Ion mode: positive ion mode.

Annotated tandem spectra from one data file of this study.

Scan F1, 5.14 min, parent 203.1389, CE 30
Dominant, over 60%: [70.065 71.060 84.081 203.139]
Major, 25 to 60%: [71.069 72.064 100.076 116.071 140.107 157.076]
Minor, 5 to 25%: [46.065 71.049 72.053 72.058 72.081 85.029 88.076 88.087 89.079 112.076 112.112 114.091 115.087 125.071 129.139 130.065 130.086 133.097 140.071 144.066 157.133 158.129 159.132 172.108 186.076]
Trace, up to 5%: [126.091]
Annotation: C9H19N2O3+; most likely C9H18N2O3 as [M+H]+. No structure assigned. Likely class: Carboxylic acids and derivatives.
Peaks:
- 46.065 C2H8N+
- 70.065 C4H8N+
- 71.049 C4H7O+
- 71.060 C3H7N2+
- 72.081 C4H10N+
- 84.081 C5H10N+
- 85.029 C4H5O2+
- 88.076 C4H10NO+
- 100.076 C5H10NO+
- 112.076 C6H10NO+
- 112.112 C7H14N+
- 114.091 C6H12NO+
- 115.087 C5H11N2O+
- 116.071 C5H10NO2+
- 125.071 C6H9N2O+
- 126.091 C7H12NO+
- 129.139 C7H17N2+
- 130.086 C6H12NO2+
- 133.097 C5H13N2O2+
- 140.071 C7H10NO2+
- 140.107 C8H14NO+
- 144.066 C6H10NO3+
- 157.133 C8H17N2O+
- 203.139 C9H19N2O3+ precursor

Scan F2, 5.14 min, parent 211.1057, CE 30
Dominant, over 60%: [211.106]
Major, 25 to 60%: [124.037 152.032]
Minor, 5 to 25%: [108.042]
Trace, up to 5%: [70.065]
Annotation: C8H16N2NaO3+; most likely C8H16N2O3 as [M+Na]+. No structure assigned. Likely class: Carboxylic acids and derivatives.
Chance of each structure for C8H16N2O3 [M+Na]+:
- DIBOA tetrahexose, C[N+](C)(C)C(CCC(N)=O)C(=O)[O-], p=0.25
- other, p=0.75
Peaks:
- 70.065 C4H8N+
- 108.042 C4H7NNaO+
- 124.037 C4H7NNaO2+
- 152.032 C5H7NNaO3+
- 211.106 C8H16N2NaO3+ precursor

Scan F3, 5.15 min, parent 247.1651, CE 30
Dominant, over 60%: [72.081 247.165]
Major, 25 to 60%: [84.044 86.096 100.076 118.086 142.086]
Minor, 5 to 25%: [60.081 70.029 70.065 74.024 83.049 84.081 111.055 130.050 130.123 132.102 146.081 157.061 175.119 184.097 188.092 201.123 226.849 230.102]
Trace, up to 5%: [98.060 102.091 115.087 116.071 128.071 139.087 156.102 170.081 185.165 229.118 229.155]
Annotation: The ion is C11H23N2O4+.
Peaks:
- 60.081 C3H10N+
- 70.029 C3H4NO+
- 70.065 C4H8N+
- 72.081 C4H10N+
- 74.024 C2H4NO2+
- 83.049 C5H7O+
- 84.044 C4H6NO+
- 84.081 C5H10N+
- 86.096 C5H12N+
- 98.060 C5H8NO+
- 100.076 C5H10NO+
- 102.091 C5H12NO+
- 111.055 C5H7N2O+
- 115.087 C5H11N2O+
- 116.071 C5H10NO2+
- 118.086 C5H12NO2+
- 128.071 C6H10NO2+
- 130.050 C5H8NO3+
- 130.123 C7H16NO+
- 132.102 C6H14NO2+
- 142.086 C7H12NO2+
- 146.081 C6H12NO3+
- 156.102 C8H14NO2+
- 170.081 C8H12NO3+
- 184.097 C9H14NO3+
- 185.165 C10H21N2O+
- 188.092 C8H14NO4+
- 201.123 C9H17N2O3+
- 229.155 C11H21N2O3+
- 247.165 C11H23N2O4+ precursor

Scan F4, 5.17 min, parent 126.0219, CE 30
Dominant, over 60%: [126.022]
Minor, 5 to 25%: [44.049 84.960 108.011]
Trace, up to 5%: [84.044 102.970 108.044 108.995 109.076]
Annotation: C2H7NO3S, seen as [M+H]+; assigned to Taurine, NCCS(=O)(=O)O. Likely class: Organic sulfonic acids and derivatives.
Chance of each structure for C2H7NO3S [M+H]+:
- Taurine, NCCS(=O)(=O)O, p=0.91
- other, p=0.09
Peaks:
- 44.049 C2H6N+
- 108.011 C2H6NO2S+
- 126.022 C2H8NO3S+ precursor

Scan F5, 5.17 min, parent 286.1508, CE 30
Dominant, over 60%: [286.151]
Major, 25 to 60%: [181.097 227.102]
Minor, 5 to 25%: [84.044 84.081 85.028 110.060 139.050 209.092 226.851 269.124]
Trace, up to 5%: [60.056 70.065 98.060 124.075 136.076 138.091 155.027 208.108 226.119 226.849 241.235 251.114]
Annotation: The ion is C11H20N5O4+. Likely class: Carboxylic acids and derivatives.
Peaks:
- 70.065 C4H8N+
- 84.044 C4H6NO+
- 84.081 C5H10N+
- 85.028 C4H5O2+
- 98.060 C5H8NO+
- 110.060 C6H8NO+
- 124.075 C7H10NO+
- 136.076 C8H10NO+
- 138.091 C8H12NO+
- 139.050 C6H7N2O2+
- 181.097 C9H13N2O2+
- 208.108 C10H14N3O2+
- 209.092 C10H13N2O3+
- 226.119 C10H16N3O3+
- 227.102 C10H15N2O4+
- 251.114 C11H15N4O3+
- 269.124 C11H17N4O4+
- 286.151 C11H20N5O4+ precursor

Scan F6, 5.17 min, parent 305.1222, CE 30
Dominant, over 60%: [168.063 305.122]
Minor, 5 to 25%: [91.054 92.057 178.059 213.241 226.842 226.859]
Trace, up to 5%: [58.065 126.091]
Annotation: C12H18N4NaO4+; most likely C12H18N4O4 as [M+Na]+. No structure assigned.
Peaks:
- 58.065 C3H8N+
- 91.054 C7H7+
- 126.091 C7H12NO+
- 168.063 C6H11NNaO3+
- 178.059 C6H9N3NaO2+
- 305.122 C12H18N4NaO4+ precursor

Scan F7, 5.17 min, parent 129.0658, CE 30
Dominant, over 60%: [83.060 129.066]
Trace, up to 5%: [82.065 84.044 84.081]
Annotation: The ion is C5H9N2O2+. Likely class: Carboxylic acids and derivatives.
Peaks:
- 83.060 C4H7N2+
- 129.066 C5H9N2O2+ precursor

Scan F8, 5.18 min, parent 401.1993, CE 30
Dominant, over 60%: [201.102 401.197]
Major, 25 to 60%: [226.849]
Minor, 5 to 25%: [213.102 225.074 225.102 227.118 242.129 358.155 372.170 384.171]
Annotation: Unassigned.

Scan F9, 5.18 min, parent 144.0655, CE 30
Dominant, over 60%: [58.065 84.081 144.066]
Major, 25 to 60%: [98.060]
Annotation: The ion is C6H10NO3+. Possibly formed in the source.
Peaks:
- 58.065 C3H8N+
- 98.060 C5H8NO+
- 144.066 C6H10NO3+ precursor

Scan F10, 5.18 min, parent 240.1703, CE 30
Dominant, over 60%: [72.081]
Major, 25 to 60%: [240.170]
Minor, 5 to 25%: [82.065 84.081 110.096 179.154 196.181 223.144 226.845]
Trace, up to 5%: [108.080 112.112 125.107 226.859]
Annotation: The ion is C12H22N3O2+. Likely class: Pyrroles.
Peaks:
- 72.081 C4H10N+
- 82.065 C5H8N+
- 84.081 C5H10N+
- 110.096 C7H12N+
- 179.154 C11H19N2+
- 196.181 C11H22N3+
- 223.144 C12H19N2O2+
- 240.170 C12H22N3O2+ precursor

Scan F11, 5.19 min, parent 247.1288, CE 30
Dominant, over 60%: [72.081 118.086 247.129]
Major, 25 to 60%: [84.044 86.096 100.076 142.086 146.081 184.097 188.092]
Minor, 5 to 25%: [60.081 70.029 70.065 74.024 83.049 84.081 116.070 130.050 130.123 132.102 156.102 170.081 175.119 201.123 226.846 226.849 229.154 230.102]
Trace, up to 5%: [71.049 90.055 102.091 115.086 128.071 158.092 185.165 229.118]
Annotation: C10H19N2O5+; most likely C10H18N2O5 as [M+H]+. No structure assigned. Likely class: Carboxylic acids and derivatives.
Chance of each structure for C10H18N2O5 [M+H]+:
- gamma-glutamylvaline, CC(C)C(NC(=O)CCC(N)C(=O)O)C(=O)O, p=0.16
- 2-amino-5-[[(1S)-1-carboxybutyl]amino]-5-oxopentanoic acid, CCCC(NC(=O)CCC(N)C(=O)O)C(=O)O, p=0.04
- other, p=0.80
Peaks:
- 60.081 C3H10N+
- 70.029 C3H4NO+
- 70.065 C4H8N+
- 72.081 C4H10N+
- 74.024 C2H4NO2+
- 83.049 C5H7O+
- 84.044 C4H6NO+
- 84.081 C5H10N+
- 86.096 C5H12N+
- 100.076 C5H10NO+
- 102.091 C5H12NO+
- 115.086 C5H11N2O+
- 116.070 C5H10NO2+
- 118.086 C5H12NO2+
- 128.071 C6H10NO2+
- 130.050 C5H8NO3+
- 130.123 C7H16NO+
- 132.102 C6H14NO2+
- 142.086 C7H12NO2+
- 146.081 C6H12NO3+
- 156.102 C8H14NO2+
- 170.081 C8H12NO3+
- 184.097 C9H14NO3+
- 188.092 C8H14NO4+
- 201.123 C9H17N2O3+
- 229.118 C10H17N2O4+
- 230.102 C10H16NO5+
- 247.129 C10H19N2O5+ precursor

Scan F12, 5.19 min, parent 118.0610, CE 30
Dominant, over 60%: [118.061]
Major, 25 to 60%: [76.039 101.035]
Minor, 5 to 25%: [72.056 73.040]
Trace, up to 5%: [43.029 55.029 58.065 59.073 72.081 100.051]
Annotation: The ion is C3H8N3O2+. Likely class: Carboxylic acids and derivatives.
Peaks:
- 55.029 C2H3N2+
- 73.040 C2H5N2O+
- 76.039 C2H6NO2+
- 101.035 C3H5N2O2+
- 118.061 C3H8N3O2+ precursor

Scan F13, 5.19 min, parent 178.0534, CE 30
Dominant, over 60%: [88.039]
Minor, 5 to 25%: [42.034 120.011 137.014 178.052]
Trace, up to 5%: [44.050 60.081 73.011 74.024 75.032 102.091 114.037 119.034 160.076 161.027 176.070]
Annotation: Putatively 2-amino-3-prop-2-enylsulfinylpropanoic acid (C6H11NO3S, [M+H]+): C=CC[S+]([O-])CC(N)C(=O)O No standard was run, so an isomer is possible. (Organic acids and derivatives > Carboxylic acids and derivatives).
Peaks:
- 42.034 C2H4N+
- 44.050 C2H6N+
- 73.011 C3H5S+
- 74.024 C2H4NO2+
- 88.039 C3H6NO2+
- 120.011 C3H6NO2S+
- 161.027 C6H9O3S+
- 178.052 C6H12NO3S+ precursor

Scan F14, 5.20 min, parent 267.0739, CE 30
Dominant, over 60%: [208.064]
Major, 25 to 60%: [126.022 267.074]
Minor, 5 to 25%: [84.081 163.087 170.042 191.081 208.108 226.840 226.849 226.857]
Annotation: Not annotated.

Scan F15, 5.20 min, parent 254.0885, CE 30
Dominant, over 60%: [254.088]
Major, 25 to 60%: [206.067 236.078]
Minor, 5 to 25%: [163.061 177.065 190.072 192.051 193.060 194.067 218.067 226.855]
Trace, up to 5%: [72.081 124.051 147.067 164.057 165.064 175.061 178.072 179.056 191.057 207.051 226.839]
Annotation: C9H12N5O4+; most likely C9H11N5O4 as [M+H]+. No structure assigned. Likely class: Pteridines and derivatives.
Chance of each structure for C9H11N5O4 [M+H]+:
- Neopterin, Nc1nc(O)c2nc(C(O)C(O)CO)cnc2n1, p=0.30
- Nc1nc2nc(C(O)C(O)CO)cnc2c(=O)[nH]1, p=0.25
- other, p=0.45
Peaks:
- 124.051 C5H6N3O+
- 163.061 C7H7N4O+
- 164.057 C6H6N5O+
- 177.065 C7H7N5O+•
- 178.072 C7H8N5O+
- 179.056 C7H7N4O2+
- 190.072 C8H8N5O+
- 191.057 C8H7N4O2+
- 192.051 C7H6N5O2+
- 193.060 C7H7N5O2+•
- 194.067 C7H8N5O2+
- 206.067 C8H8N5O2+
- 207.051 C8H7N4O3+
- 218.067 C9H8N5O2+
- 236.078 C9H10N5O3+
- 254.088 C9H12N5O4+ precursor

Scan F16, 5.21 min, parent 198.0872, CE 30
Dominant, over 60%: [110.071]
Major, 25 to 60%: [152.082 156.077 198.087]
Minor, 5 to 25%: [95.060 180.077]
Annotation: [M+H]+, C8H11N3O3, CC(=O)NC(Cc1cnc[nH]1)C(=O)O, N-Acetylhistidine [level 2] No standard was run, so an isomer is possible. Compound class: Organic acids and derivatives > Carboxylic acids and derivatives.
Peaks:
- 95.060 C5H7N2+
- 110.071 C5H8N3+ histidine immonium
- 152.082 C7H10N3O+
- 156.077 C6H10N3O2+
- 180.077 C8H10N3O2+
- 198.087 C8H12N3O3+ precursor

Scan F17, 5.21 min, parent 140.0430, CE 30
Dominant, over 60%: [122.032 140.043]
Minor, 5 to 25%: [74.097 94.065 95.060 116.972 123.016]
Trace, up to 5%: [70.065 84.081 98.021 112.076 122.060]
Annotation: C3H7N3NaO2+; most likely C3H7N3O2 as [M+Na]+. No structure assigned. Likely class: Carboxylic acids and derivatives.
Peaks:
- 98.021 C2H5NNaO2+
- 122.032 C3H5N3NaO+
- 123.016 C3H4N2NaO2+
- 140.043 C3H7N3NaO2+ precursor

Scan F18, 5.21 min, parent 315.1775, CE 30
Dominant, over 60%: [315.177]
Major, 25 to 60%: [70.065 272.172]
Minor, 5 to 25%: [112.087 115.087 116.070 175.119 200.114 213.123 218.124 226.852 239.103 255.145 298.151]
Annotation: C12H23N6O4+; most likely C12H22N6O4 as [M+H]+. No structure assigned. Likely class: Polypeptides.
Peaks:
- 70.065 C4H8N+
- 112.087 C5H10N3+
- 115.087 C5H11N2O+
- 116.070 C5H10NO2+
- 175.119 C6H15N4O2+
- 200.114 C7H14N5O2+
- 213.123 C10H17N2O3+
- 218.124 C7H16N5O3+
- 255.145 C11H19N4O3+
- 272.172 C11H22N5O3+
- 298.151 C12H20N5O4+
- 315.177 C12H23N6O4+ precursor
